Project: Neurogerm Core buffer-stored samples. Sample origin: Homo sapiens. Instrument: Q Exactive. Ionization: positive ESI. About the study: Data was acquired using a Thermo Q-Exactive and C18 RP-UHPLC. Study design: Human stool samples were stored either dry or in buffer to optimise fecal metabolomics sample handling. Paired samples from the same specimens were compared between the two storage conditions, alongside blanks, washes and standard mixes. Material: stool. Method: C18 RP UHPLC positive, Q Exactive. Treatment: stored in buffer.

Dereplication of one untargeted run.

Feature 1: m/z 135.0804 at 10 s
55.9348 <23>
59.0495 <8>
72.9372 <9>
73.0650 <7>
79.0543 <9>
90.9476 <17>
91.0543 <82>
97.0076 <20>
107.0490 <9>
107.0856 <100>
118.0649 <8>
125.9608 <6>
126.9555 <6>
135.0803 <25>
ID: Peaks explained: 107.0856 C8H11+, 91.0543 C7H7+, 79.0543 C6H7+. The ion is C9H11O+. May be an in-source fragment. (p = 1.00)

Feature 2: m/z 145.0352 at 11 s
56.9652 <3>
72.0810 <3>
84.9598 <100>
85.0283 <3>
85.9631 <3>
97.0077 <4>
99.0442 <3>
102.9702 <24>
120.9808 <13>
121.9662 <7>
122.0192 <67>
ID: Unassigned.

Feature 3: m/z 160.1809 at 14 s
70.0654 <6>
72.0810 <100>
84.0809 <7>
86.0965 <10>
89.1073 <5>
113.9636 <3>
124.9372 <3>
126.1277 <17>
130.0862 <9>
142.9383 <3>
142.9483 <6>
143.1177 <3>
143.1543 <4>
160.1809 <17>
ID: Fragment formulas: 89.1073 C4H13N2+, 86.0965 C5H12N+, 84.0809 C5H10N+, 72.0810 C4H10N+, 70.0654 C4H8N+. The ion is C8H22N3+. Class: Organonitrogen compounds. (p = 1.00)

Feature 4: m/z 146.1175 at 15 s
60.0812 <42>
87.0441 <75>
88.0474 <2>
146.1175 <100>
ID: Peaks explained: 87.0441 C4H7O2+, 60.0812 C3H10N+. The ion is C7H16NO2+. (p = 1.00)

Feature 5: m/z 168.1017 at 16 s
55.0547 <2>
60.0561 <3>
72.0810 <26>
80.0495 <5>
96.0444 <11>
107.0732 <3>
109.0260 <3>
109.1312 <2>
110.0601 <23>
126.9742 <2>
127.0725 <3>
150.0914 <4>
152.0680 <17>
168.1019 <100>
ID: The ion is C9H14NO2+. (p = 0.98)

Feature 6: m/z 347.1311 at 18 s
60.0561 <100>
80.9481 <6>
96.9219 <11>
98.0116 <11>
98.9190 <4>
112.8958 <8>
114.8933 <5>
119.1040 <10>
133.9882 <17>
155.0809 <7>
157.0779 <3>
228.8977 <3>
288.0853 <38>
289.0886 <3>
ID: No confident match or formula.

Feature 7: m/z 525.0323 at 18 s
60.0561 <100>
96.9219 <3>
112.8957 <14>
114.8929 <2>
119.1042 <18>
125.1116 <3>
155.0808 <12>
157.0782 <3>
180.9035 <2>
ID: No annotation.

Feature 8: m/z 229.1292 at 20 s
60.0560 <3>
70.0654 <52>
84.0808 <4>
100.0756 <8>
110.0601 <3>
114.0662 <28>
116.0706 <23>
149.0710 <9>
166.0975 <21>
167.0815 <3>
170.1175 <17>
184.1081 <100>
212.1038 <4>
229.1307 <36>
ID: The ion is C9H17N4O3+. Class: Carboxylic acids and derivatives. (p = 1.00)

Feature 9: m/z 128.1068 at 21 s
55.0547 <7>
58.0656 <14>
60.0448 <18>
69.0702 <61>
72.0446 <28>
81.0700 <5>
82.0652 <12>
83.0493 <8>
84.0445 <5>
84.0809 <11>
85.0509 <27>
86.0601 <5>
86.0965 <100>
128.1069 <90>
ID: Assigned ions: 86.0965 C5H12N+, 69.0702 C5H9+. The ion is C7H14NO+. (p = 1.00).
Chance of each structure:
  3-Amino-5-methylhexanoic acid, CC(C)CC(N)CC(=O)O as [M+H-H2O]+: 24%
  4-butylazetidin-2-one, CCCCC1CC(=O)N1 as [M+H]+: 5%
  3-Amino-4-methylhexanoic acid, CCC(C)C(N)CC(=O)O as [M+H-H2O]+: 4%
  4-(2-methylpropyl)azetidin-2-one, CC(C)CC1CC(=O)N1 as [M+H]+: 3%
  something else: 64%

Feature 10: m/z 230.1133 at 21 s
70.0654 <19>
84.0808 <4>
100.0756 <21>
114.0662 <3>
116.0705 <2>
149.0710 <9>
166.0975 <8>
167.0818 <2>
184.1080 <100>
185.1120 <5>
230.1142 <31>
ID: Assigned ions: 184.1080 C8H14N3O2+, 166.0975 C8H12N3O+, 149.0710 C8H9N2O+, 100.0756 C5H10NO+, 70.0654 C4H8N+. Likely formula C9H15N3O4 ([M+H]+, ion C9H16N3O4+). Class: Carboxylic acids and derivatives. (p = 0.88)

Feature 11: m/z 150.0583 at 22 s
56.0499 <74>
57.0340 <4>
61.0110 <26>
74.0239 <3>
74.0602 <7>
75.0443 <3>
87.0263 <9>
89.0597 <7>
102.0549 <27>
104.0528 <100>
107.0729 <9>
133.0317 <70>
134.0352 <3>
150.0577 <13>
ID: Neutral losses: H3N (ammonia) to 133.0317, CH2O2 (formic acid (or H2O + CO)) to 104.0528. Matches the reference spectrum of Methionine. Formula C5H11NO2S, ion [M+H]+, structure CSCCC(N)C(=O)O. Class: Carboxylic acids and derivatives.

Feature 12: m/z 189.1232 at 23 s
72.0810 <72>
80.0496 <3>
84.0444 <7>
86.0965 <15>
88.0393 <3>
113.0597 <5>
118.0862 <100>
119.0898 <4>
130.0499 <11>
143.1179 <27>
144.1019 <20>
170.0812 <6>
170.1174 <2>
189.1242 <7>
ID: Fragments: 143.1179 C7H15N2O+, 118.0862 C5H12NO2+, 72.0810 C4H10N+. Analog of Gly-Val (CC(C)C(NC(=O)CN)C(=O)O); mass difference +14.0157, +CH2. (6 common, 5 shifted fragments) Formula C8H16N2O3, [M+H]+. The formula is firmer than the structure.

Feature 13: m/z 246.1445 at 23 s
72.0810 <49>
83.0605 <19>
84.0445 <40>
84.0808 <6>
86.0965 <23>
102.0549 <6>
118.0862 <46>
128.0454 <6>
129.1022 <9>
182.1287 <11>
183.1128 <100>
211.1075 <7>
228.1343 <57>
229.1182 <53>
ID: Peaks explained: 229.1182 C10H17N2O4+, 228.1343 C10H18N3O3+, 183.1128 C9H15N2O2+. The ion is C10H20N3O4+. Class: Carboxylic acids and derivatives. (p = 1.00)

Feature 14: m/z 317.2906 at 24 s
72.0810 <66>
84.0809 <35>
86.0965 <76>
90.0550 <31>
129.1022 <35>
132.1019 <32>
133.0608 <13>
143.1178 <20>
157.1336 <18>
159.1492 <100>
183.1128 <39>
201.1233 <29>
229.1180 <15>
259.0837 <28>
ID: Peaks explained: 159.1492 C8H19N2O+, 132.1019 C6H14NO2+, 129.1022 C6H13N2O+, 86.0965 C5H12N+, 84.0809 C5H10N+, 72.0810 C4H10N+. The ion is C16H37N4O2+. (p = 0.96)

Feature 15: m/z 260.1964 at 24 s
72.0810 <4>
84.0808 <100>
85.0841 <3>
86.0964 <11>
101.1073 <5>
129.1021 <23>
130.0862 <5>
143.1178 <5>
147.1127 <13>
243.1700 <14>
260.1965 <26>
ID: Main product ions: 243.1700 C12H23N2O3+, 129.1021 C6H13N2O+, 84.0808 C5H10N+. Neutral formula C12H25N3O3 ([M+H]+); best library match H-Lys-Leu-OH, SMILES CC(C)CC(NC(=O)C(N)CCCCN)C(=O)O. Alternative with the same formula: Lysyl-Isoleucine (CCC(C)C(NC(=O)C(N)CCCCN)C(=O)O). Compound class: Carboxylic acids and derivatives.

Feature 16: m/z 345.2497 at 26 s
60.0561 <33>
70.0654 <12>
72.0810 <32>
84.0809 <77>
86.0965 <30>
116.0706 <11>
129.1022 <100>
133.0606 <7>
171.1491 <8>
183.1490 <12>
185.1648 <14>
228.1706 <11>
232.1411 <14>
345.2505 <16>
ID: Fragment formulas: 129.1022 C6H13N2O+, 86.0965 C5H12N+, 84.0809 C5H10N+, 72.0810 C4H10N+. Likely formula C16H32N4O4 ([M+H]+, ion C16H33N4O4+). Class: Polypeptides. (p = 0.97).
Chance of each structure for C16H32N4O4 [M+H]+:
  Lys-Val-Val, CC(C)C(NC(=O)C(NC(=O)C(N)CCCCN)C(C)C)C(=O)O: 44%
  something else: 56%

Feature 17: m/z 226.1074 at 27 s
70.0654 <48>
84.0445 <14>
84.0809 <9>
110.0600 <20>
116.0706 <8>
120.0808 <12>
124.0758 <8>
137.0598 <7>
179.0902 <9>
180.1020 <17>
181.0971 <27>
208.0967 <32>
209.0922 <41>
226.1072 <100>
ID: Assigned ions: 208.0967 C11H14NO3+, 180.1020 C10H14NO2+, 110.0600 C6H8NO+, 70.0654 C4H8N+. The ion is C11H16NO4+. Class: Carboxylic acids and derivatives. (p = 0.99)

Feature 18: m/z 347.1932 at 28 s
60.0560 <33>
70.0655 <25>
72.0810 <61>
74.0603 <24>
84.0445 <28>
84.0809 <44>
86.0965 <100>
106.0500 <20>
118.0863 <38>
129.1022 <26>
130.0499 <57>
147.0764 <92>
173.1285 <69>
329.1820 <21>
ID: Fragment formulas: 173.1285 C8H17N2O2+, 147.0764 C5H11N2O3+, 130.0499 C5H8NO3+, 86.0965 C5H12N+, 84.0809 C5H10N+, 72.0810 C4H10N+. Likely formula C14H26N4O6 ([M+H]+, ion C14H27N4O6+). (p = 0.95)

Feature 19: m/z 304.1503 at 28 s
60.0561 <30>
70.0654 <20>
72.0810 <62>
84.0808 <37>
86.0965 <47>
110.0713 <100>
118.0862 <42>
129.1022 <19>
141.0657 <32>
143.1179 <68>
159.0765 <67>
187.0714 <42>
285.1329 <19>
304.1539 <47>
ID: Peaks explained: 143.1179 C7H15N2O+, 110.0713 C5H8N3+. Likely formula C12H21N3O6 ([M+H]+, ion C12H22N3O6+). (p = 0.98)

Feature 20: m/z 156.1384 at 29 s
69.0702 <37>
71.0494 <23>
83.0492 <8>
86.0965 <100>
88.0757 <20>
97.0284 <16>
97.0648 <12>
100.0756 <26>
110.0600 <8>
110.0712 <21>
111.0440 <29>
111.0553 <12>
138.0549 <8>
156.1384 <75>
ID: Peaks explained: 100.0756 C5H10NO+, 97.0648 C6H9O+, 88.0757 C4H10NO+, 86.0965 C5H12N+, 71.0494 C4H7O+, 69.0702 C5H9+. The ion is C9H18NO+. (p = 0.99).
Chance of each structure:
  N-pent-4-enylbutanamide, C=CCCCNC(=O)CCC as [M+H]+: 31%
  N-(4-hydroxypentyl)butanamide, CCCC(=O)NCCCC(C)O as [M+H-H2O]+: 8%
  something else: 61%

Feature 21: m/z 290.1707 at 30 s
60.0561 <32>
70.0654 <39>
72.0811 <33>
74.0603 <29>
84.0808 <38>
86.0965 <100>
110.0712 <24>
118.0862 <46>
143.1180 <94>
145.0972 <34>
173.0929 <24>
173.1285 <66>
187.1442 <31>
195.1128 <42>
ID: Likely formula C12H23N3O5 ([M+H]+, ion C12H24N3O5+). (p = 0.94).
Chance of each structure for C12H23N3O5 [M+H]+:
  Gly-Thr-Ile, CCC(C)C(NC(=O)C(NC(=O)CN)C(C)O)C(=O)O: 8%
  Ser-Ala-Ile, CCC(C)C(NC(=O)C(C)NC(=O)C(N)CO)C(=O)O: 4%
  Gly-Ile-Thr, CCC(C)C(NC(=O)CN)C(=O)NC(C(=O)O)C(C)O: 4%
  something else: 84%

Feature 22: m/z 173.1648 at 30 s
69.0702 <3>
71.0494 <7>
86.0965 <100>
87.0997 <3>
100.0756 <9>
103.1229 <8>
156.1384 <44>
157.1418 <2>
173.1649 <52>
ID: Main product ions: 156.1384 C9H18NO+, 103.1229 C5H15N2+, 100.0756 C5H10NO+, 86.0965 C5H12N+, 71.0494 C4H7O+. Likely formula C9H20N2O ([M+H]+, ion C9H21N2O+). Class: Carboximidic acids and derivatives. (p = 0.99).
Chance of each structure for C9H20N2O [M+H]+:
  N-(5-aminopentyl)butanamide, CCCC(=O)NCCCCCN (in silico): 11%
  N-(5-aminopentyl)-2-methylpropanamide, CC(C)C(=O)NCCCCCN: 5%
  something else: 84%

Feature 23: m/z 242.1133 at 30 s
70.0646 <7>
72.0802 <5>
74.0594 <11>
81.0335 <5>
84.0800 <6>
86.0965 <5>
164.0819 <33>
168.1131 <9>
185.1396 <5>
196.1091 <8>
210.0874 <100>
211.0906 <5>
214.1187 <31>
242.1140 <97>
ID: Peaks explained: 214.1187 C9H16N3O3+, 210.0874 C9H12N3O3+, 196.1091 C9H14N3O2+, 168.1131 C8H14N3O+, 164.0819 C8H10N3O+, 74.0594 C3H8NO+. Likely formula C10H15N3O4 ([M+H]+, ion C10H16N3O4+). (p = 0.93).
Chance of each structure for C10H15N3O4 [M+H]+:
  COCCC(=O)NC(Cc1cnc[nH]1)C(=O)O: 34%
  2-imino-3-methylene-5-(carboxy-threoninyl)pyrrolidine, C=C1CC(C(=O)NC(C(=O)O)C(C)O)NC1=N: 4%
  something else: 62%

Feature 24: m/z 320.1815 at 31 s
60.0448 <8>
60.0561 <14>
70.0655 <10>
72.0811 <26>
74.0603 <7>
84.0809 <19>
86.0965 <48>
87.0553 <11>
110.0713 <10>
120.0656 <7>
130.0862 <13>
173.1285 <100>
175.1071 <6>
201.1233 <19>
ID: Main product ions: 173.1285 C8H17N2O2+, 86.0965 C5H12N+, 84.0809 C5H10N+, 72.0811 C4H10N+. Likely formula C13H25N3O6 ([M+H]+, ion C13H26N3O6+). (p = 0.97).
Chance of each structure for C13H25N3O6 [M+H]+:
  Ser-Leu-Thr, CC(C)CC(NC(=O)C(N)CO)C(=O)NC(C(=O)O)C(C)O: 30%
  Ser-Ile-Thr, CCC(C)C(NC(=O)C(N)CO)C(=O)NC(C(=O)O)C(C)O: 12%
  something else: 58%

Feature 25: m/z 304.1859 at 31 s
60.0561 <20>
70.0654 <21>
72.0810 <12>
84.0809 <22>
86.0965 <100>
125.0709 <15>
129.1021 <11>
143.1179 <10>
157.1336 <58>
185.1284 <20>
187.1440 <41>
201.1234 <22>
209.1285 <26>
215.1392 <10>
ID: Peaks explained: 209.1285 C11H17N2O2+, 187.1440 C9H19N2O2+, 157.1336 C8H17N2O+, 86.0965 C5H12N+. Likely formula C13H25N3O5 ([M+H]+, ion C13H26N3O5+). Class: Polypeptides. (p = 0.98).
Chance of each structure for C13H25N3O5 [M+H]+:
  Ile-Ala-Thr, CCC(C)C(N)C(=O)NC(C)C(=O)NC(C(=O)O)C(C)O: 24%
  Leu-Ala-Thr, CC(C)CC(N)C(=O)NC(C)C(=O)NC(C(=O)O)C(C)O: 6%
  something else: 70%

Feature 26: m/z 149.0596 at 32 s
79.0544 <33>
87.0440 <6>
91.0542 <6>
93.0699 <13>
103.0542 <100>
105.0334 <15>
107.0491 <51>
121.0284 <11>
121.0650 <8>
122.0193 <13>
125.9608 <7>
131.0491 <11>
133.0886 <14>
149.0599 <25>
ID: Main product ions: 107.0491 C7H7O+, 105.0334 C7H5O+, 103.0542 C8H7+, 79.0544 C6H7+. Likely formula C9H8O2 ([M+H]+, ion C9H9O2+). (p = 0.71)

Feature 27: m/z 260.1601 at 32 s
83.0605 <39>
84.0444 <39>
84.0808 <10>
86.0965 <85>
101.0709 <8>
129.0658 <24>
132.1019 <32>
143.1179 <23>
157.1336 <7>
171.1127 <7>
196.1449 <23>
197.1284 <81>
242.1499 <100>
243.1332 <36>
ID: Assigned ions: 242.1499 C11H20N3O3+, 197.1284 C10H17N2O2+, 86.0965 C5H12N+, 84.0444 C4H6NO+. Likely formula C11H21N3O4 ([M+H]+, ion C11H22N3O4+). Class: Carboxylic acids and derivatives. (p = 0.99).
Chance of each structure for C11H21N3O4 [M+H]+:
  Gln-Ile, CCC(C)C(NC(=O)C(N)CCC(N)=O)C(=O)O: 10%
  Gln-Leu, CC(C)CC(NC(=O)C(N)CCC(N)=O)C(=O)O: 6%
  something else: 84%

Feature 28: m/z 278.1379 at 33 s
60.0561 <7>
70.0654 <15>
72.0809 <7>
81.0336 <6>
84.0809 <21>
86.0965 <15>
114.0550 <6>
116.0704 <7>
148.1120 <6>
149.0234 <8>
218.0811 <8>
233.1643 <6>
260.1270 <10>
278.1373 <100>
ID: Peaks explained: 260.1270 C15H18NO3+, 86.0965 C5H12N+, 84.0809 C5H10N+, 70.0654 C4H8N+. Ion formula probably C15H20NO4+. (p = 0.86)

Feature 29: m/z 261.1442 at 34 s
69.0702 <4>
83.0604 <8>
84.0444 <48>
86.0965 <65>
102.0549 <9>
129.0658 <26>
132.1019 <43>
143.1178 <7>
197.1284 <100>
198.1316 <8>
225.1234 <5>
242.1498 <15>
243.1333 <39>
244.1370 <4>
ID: Fragment formulas: 197.1284 C10H17N2O2+, 132.1019 C6H14NO2+, 86.0965 C5H12N+, 84.0444 C4H6NO+. Likely formula C11H20N2O5 ([M+H]+, ion C11H21N2O5+). Class: Carboxylic acids and derivatives. (p = 0.99).
Chance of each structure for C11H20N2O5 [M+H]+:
  glutamylisoleucine, CCC(C)C(NC(=O)C(N)CCC(=O)O)C(=O)O: 43%
  Glu-Leu, CC(C)CC(NC(=O)C(N)CCC(=O)O)C(=O)O: 3%
  gamma-Glu-Ile, CCC(C)C(NC(=O)CCC(N)C(=O)O)C(=O)O: 3%
  something else: 51%

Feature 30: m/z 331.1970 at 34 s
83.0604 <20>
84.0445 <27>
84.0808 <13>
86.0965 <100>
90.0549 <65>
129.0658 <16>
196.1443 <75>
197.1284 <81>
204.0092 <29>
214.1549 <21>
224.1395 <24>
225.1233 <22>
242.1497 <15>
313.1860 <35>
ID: Fragment formulas: 197.1284 C10H17N2O2+, 196.1443 C10H18N3O+, 90.0549 C3H8NO2+, 86.0965 C5H12N+. Likely formula C14H26N4O5 ([M+H]+, ion C14H27N4O5+). (p = 0.94)

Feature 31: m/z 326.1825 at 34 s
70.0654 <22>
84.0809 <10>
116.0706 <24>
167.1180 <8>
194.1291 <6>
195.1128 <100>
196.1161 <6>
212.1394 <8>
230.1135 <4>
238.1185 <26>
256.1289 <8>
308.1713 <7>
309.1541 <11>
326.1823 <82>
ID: Assigned ions: 238.1185 C11H16N3O3+, 195.1128 C10H15N2O2+, 116.0706 C5H10NO2+, 70.0654 C4H8N+. Ion formula probably C14H24N5O4+. (p = 0.81)

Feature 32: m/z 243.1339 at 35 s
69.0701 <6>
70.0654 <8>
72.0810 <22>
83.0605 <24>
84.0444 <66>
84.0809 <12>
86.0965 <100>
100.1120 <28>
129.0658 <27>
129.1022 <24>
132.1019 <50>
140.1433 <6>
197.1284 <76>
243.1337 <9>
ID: Assigned ions: 197.1284 C10H17N2O2+, 132.1019 C6H14NO2+, 86.0965 C5H12N+, 84.0444 C4H6NO+. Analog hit: Pyroglutamylvaline | CC(C)C(NC(=O)C1CCC(=O)N1)C(=O)O | [M+H]+ | delta +14.0157 | +CH2. (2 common, 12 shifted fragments) Likely C11H18N2O4, observed as [M+H]+. Likely change: one more CH2 (methylated form or homolog). The formula is firmer than the structure. May be an in-source fragment of 27.

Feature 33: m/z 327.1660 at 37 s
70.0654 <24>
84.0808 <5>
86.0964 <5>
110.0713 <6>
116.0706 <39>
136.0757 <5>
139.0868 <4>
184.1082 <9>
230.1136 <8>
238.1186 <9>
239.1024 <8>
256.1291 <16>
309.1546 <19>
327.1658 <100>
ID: Likely formula C14H22N4O5 ([M+H]+, ion C14H23N4O5+). (p = 0.78)
